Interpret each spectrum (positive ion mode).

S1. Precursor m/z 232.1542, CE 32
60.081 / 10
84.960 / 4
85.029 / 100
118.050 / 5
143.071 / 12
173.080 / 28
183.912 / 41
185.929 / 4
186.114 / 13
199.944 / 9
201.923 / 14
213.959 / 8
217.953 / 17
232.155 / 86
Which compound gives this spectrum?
Fragments: 173.080 C8H13O4+, 143.071 C7H11O3+, 85.029 C4H5O2+. Fragments are those of a acylcarnitine. Mass fits CAR 4:0, C11H21NO4, as [M+H]+. It comes off at 5.4 min.

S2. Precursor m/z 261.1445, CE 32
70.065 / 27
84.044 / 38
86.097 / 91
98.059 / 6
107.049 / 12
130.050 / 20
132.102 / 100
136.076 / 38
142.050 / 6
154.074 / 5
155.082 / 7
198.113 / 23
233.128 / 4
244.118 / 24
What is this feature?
Composition C11H21N2O5+; not identified further. Class: Carboxylic acids and derivatives. Confidence 1.00. It comes off at 5.4 min.

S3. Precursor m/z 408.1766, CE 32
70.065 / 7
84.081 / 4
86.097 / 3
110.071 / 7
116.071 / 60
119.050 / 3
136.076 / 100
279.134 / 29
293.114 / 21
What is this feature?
Ion C19H26N3O7+, likely [M+H]+ of C19H25N3O7; structure open. Class: Carboxylic acids and derivatives. Confidence 1.00. It comes off at 5.4 min.
Structure candidates for C19H25N3O7 [M+H]+, most likely first: 0.13 NC(CCC(=O)NC(Cc1ccc(O)cc1)C(=O)N1CCCC1C(=O)O)C(=O)O (in silico); 0.04 Tyr-Glu-Pro, NC(Cc1ccc(O)cc1)C(=O)NC(CCC(=O)O)C(=O)N1CCCC1C(=O)O; 0.83 something else

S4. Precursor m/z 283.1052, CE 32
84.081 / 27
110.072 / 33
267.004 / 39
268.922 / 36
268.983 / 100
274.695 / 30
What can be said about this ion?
Unknown. It comes off at 5.4 min.

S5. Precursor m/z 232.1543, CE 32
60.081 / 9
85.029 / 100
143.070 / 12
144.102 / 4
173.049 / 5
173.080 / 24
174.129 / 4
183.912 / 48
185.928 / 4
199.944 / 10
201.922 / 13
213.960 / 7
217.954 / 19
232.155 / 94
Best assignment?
Fragment formulas: 173.080 C8H13O4+, 143.070 C7H11O3+, 85.029 C4H5O2+. Level 3: CAR 4:0 | C11H21NO4 | [M+H]+. It comes off at 5.5 min.

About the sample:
Source: Homo sapiens
Acquired on: Thermo Q Exactive HF-X Orbitrap
Preparation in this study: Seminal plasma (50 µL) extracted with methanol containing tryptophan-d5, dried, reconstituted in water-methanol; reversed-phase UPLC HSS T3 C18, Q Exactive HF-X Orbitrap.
Material: seminal plasma
Clinical group: normal semen quality
Birth outcome: Live birth
This injection: seminal quality: NSQ
Study: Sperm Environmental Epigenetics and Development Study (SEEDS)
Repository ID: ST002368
